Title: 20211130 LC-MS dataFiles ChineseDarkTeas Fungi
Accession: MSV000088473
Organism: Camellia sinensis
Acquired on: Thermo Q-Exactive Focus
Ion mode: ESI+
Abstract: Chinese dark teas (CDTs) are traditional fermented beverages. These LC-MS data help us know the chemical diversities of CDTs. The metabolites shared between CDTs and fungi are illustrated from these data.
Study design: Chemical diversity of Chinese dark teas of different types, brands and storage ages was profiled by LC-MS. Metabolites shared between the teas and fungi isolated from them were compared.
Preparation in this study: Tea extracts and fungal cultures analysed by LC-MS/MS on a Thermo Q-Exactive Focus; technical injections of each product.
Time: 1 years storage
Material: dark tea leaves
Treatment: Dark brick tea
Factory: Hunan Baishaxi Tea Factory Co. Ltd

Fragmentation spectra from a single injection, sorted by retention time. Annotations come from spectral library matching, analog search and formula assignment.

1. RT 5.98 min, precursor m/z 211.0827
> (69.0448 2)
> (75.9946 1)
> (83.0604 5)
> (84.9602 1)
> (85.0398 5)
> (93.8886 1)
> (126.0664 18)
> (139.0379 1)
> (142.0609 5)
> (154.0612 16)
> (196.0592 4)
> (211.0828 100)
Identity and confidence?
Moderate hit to 1,3,7-trimethyluric acid, c1(=O)c2c([nH]c(=O)n2C)n(C)c(=O)n1C; C8H10N4O3 as [M+H]+. The formula is firmer than the structure.
Peak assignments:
69.0448 = C3H5N2+ (C5H6N2O3 lost)
83.0604 = C4H7N2+ (C4H4N2O3 lost)
85.0398 = C3H5N2O+ (C5H6N2O2 lost)
126.0664 = C5H8N3O+ (C3H3NO2 lost)
142.0609 = C5H8N3O2+ (C3H3NO lost)
154.0612 = C6H8N3O2+ (C2H3NO lost)
196.0592 = C7H8N4O3+•
211.0828 = precursor

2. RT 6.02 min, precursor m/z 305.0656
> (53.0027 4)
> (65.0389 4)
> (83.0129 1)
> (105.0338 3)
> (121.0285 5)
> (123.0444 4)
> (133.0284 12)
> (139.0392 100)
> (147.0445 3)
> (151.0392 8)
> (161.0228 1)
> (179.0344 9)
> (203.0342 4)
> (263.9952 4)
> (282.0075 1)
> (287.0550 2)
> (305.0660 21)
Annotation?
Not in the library, but it fragments like teadenol A (C=C1C=C(C(=O)O)OC2Cc3c(O)cc(O)cc3OC12) offset by +27.9949 = +CO. (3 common, 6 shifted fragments) That gives C15H12O7 ([M+H]+). Treat the relationship as a lead only.
Peak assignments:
65.0389 = C5H5+
83.0129 = C4H3O2+
105.0338 = C7H5O+
121.0285 = C7H5O2+ (C8H8O5 lost)
123.0444 = C7H7O2+ (C8H6O5 lost)
133.0284 = C8H5O2+ (C7H8O5 lost)
139.0392 = C7H7O3+ (C8H6O4 lost)
147.0445 = C9H7O2+ (C6H6O5 lost)
151.0392 = C8H7O3+ (C7H6O4 lost)
179.0344 = C9H7O4+ (C6H6O3 lost)
287.0550 = C15H11O6+ (H2O lost)
305.0660 = precursor

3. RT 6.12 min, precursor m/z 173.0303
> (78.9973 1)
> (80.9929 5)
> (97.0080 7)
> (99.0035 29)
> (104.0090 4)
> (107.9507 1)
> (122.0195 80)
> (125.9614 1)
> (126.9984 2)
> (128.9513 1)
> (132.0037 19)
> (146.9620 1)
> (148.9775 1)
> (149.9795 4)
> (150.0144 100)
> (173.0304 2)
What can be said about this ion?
Not annotated.

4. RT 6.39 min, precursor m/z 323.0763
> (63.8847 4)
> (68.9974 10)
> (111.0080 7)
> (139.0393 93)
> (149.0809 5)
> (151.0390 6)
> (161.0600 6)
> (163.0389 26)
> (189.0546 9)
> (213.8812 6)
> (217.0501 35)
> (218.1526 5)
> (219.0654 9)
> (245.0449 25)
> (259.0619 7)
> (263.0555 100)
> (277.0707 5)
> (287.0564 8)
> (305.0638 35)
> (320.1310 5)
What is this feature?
C15H15O8+; most likely C15H14O8 as [M+H]+. No structure assigned.
Structure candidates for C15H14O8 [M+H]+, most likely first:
O=C(O)CC1OC(=O)C=C1C1Oc2cc(O)cc(O)c2CC1O 9%
O=C1C=C(C2Oc3cc(O)cc(O)c3CC2O)CC(C(=O)O)O1 9%
O=C(O)CC12OC(=O)CC1OC1Cc3c(O)cc(O)cc3OC12 9%
2-(3,4-dihydroxyphenyl)-4H-chromene-2,3,3,5,7-pentol, Oc1cc(O)c2c(c1)OC(O)(c1ccc(O)c(O)c1)C(O)(O)C2 4%
Leucodelphinidin, Oc1cc(O)c2c(c1)OC(c1cc(O)c(O)c(O)c1)C(O)C2O 3%
something else 66%
Peak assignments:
68.9974 = C3HO2+
111.0080 = C5H3O3+
139.0393 = C7H7O3+ (C8H8O5 lost)
151.0390 = C8H7O3+ (C7H8O5 lost)
161.0600 = C10H9O2+ (C5H6O6 lost)
163.0389 = C9H7O3+ (C6H8O5 lost)
189.0546 = C11H9O3+ (C4H6O5 lost)
217.0501 = C12H9O4+ (C3H6O4 lost)
219.0654 = C12H11O4+ (C3H4O4 lost)
245.0449 = C13H9O5+ (C2H6O3 lost)
263.0555 = C13H11O6+ (C2H4O2 lost)
277.0707 = C14H13O6+ (CH2O2 lost)
287.0564 = C15H11O6+ (2 H2O lost)

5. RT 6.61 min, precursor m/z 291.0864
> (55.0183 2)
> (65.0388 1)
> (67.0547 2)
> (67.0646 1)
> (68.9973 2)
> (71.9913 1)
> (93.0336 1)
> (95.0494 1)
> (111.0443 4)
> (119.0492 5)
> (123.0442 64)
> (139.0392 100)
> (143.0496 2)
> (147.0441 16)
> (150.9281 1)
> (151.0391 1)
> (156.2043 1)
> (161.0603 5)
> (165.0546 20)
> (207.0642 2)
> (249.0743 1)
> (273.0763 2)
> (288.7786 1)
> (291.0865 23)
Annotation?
[M+H]+ of epicatechin (C15H14O6); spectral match. Oc1cc(O)c2c(c1)OC(c1ccc(O)c(O)c1)C(O)C2 Ambiguous: 3`,4,4`,5,7-Pentahydroxyflavan (Oc1cc(O)c2c(c1)OC(c1ccc(O)c(O)c1)CC2O) fits too. Compound class: Flavonoids.
Peak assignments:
55.0183 = C3H3O+
65.0388 = C5H5+
67.0547 = C5H7+
68.9973 = C3HO2+
93.0336 = C6H5O+ (C9H10O5 lost)
95.0494 = C6H7O+ (C9H8O5 lost)
111.0443 = C6H7O2+ (C9H8O4 lost)
119.0492 = C8H7O+ (C7H8O5 lost)
123.0442 = C7H7O2+ (C8H8O4 lost)
139.0392 = C7H7O3+ (C8H8O3 lost)
143.0496 = C10H7O+ (C5H8O5 lost)
147.0441 = C9H7O2+ (C6H8O4 lost)
151.0391 = C8H7O3+ (C7H8O3 lost)
161.0603 = C10H9O2+ (C5H6O4 lost)
165.0546 = C9H9O3+ (C6H6O3 lost)
273.0763 = C15H13O5+ (H2O lost)
291.0865 = precursor

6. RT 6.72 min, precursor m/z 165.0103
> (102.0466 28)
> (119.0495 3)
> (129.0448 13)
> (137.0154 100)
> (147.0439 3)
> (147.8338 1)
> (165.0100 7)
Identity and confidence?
The ion is C9H6ClO+.
Peak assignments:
102.0466 = C8H6+•
137.0154 = C8H6Cl+ (CO lost)
165.0100 = precursor

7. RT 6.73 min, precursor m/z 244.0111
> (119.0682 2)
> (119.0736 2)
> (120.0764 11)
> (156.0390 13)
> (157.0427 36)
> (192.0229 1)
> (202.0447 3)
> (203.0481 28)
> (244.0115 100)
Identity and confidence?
No annotation.

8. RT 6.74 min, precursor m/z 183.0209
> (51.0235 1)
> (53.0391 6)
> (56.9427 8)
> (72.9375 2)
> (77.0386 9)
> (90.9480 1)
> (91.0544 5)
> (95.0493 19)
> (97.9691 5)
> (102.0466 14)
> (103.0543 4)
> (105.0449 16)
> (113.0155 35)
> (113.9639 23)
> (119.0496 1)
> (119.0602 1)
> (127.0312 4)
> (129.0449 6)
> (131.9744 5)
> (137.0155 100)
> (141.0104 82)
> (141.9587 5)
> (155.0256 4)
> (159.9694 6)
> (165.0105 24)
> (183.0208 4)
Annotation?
C9H8ClO2+; most likely C9H7ClO2 as [M+H]+. No structure assigned.
Peak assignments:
53.0391 = C4H5+ (C5H3ClO2 lost)
77.0386 = C6H5+ (C3H3ClO2 lost)
91.0544 = C7H7+ (C2HClO2 lost)
95.0493 = C6H7O+ (C3HClO lost)
102.0466 = C8H6+•
103.0543 = C8H7+ (CHClO2 lost)
113.0155 = C6H6Cl+ (C3H2O2 lost)
137.0155 = C8H6Cl+ (CH2O2 lost)
141.0104 = C7H6ClO+ (C2H2O lost)
155.0256 = C8H8ClO+ (CO lost)
165.0105 = C9H6ClO+ (H2O lost)
183.0208 = precursor

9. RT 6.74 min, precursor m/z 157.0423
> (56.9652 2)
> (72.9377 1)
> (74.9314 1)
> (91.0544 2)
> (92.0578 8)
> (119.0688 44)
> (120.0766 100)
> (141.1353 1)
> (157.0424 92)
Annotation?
Unknown.

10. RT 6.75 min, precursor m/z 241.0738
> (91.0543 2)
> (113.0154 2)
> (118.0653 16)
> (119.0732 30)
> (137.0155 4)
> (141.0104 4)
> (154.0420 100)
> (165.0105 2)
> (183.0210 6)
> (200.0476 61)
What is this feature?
The ion is C11H14ClN2O2+. Class: Carboxylic acids and derivatives.
Peak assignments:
118.0653 = C8H8N+ (C3H6ClNO2 lost)
119.0732 = C8H9N+•
154.0420 = C8H9ClN+ (C3H5NO2 lost)
183.0210 = C9H8ClO2+ (C2H6N2 lost)
200.0476 = C9H11ClNO2+ (C2H3N lost)

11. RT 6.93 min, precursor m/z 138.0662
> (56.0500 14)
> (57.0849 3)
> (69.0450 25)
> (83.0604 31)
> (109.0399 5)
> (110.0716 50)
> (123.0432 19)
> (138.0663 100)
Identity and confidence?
The ion is C6H8N3O+.
Peak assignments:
56.0500 = C3H6N+ (C3H2N2O lost)
69.0450 = C3H5N2+ (C3H3NO lost)
83.0604 = C4H7N2+ (C2HNO lost)
109.0399 = C5H5N2O+ (CH3N lost)
110.0716 = C5H8N3+ (CO lost)
123.0432 = C5H5N3O+•
138.0663 = precursor

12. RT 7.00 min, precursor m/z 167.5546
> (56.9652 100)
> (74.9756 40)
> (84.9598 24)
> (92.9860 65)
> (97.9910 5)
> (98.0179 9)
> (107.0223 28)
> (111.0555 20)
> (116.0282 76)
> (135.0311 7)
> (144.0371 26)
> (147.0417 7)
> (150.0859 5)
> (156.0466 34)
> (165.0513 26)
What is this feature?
Not annotated.

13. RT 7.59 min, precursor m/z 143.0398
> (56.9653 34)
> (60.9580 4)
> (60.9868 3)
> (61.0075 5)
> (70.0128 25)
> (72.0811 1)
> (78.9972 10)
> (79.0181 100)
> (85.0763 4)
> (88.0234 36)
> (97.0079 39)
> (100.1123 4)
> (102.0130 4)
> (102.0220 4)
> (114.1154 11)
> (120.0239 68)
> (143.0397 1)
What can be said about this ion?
Not annotated.

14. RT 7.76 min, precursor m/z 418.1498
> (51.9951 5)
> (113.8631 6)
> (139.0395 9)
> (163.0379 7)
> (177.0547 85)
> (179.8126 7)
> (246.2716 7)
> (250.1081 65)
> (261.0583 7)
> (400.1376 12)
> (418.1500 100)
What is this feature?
CCN1C(=O)CCC1c1c(O)cc(O)c2c1OC(c1cc(O)c(O)c(O)c1)C(O)C2 or a close isomer (C21H23NO8, [M+H]+). Class: Flavonoids.
Structure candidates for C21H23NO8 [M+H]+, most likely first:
CCN1C(=O)CCC1c1c(O)cc(O)c2c1OC(c1cc(O)c(O)c(O)c1)C(O)C2 23%
something else 77%
Peak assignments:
139.0395 = C7H7O3+
177.0547 = C10H9O3+
250.1081 = C13H16NO4+ (C8H8O4 lost)
418.1500 = precursor

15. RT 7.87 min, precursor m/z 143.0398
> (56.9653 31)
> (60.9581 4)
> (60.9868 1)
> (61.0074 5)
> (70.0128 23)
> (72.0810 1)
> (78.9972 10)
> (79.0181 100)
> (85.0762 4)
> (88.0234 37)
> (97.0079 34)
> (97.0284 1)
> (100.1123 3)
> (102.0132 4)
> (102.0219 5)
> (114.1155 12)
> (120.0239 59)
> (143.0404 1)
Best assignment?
Unknown.

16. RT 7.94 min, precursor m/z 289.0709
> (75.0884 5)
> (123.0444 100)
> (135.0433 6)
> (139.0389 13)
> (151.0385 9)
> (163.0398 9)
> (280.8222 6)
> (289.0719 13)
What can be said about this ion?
C15H13O6+; most likely C15H12O6 as [M+H]+. No structure assigned.
Structure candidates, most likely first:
O=C1Cc2c(O)cc(O)cc2OC1c1ccc(O)c(O)c1 as [M+H]+ 11%
Leucocyanidin, Oc1cc(O)c2c(c1)OC(c1ccc(O)c(O)c1)C(O)C2O as [M+H-H2O]+ 6%
something else 83%
Peak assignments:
123.0444 = C7H7O2+ (C8H6O4 lost)
139.0389 = C7H7O3+ (C8H6O3 lost)
151.0385 = C8H7O3+ (C7H6O3 lost)
163.0398 = C9H7O3+ (C6H6O3 lost)
289.0719 = precursor

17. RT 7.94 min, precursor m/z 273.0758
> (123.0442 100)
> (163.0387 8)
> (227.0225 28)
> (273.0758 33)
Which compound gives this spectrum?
The ion is C15H13O5+.
Peak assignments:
123.0442 = C7H7O2+ (C8H6O3 lost)
163.0387 = C9H7O3+ (C6H6O2 lost)
273.0758 = precursor

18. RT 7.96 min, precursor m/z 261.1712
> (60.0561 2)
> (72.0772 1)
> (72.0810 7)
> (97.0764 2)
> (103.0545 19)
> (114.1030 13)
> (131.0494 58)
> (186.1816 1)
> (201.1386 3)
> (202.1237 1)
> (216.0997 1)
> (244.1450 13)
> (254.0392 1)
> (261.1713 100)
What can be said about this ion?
C14H21N4O+; most likely C14H20N4O as [M+H]+. No structure assigned. Class: Cinnamic acids and derivatives.
Structure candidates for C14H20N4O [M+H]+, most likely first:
N-[4-(diaminomethylideneamino)butyl]-3-phenylprop-2-enamide, N=C(N)NCCCCNC(=O)C=Cc1ccccc1 (in silico) 23%
something else 77%
Peak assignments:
72.0810 = C4H10N+ (C10H11N3O lost)
103.0545 = C8H7+ (C6H14N4O lost)
114.1030 = C5H12N3+ (C9H9NO lost)
131.0494 = C9H7O+ (C5H14N4 lost)
201.1386 = C13H17N2+ (CH4N2O lost)
244.1450 = C14H18N3O+ (NH3 lost)
261.1713 = precursor
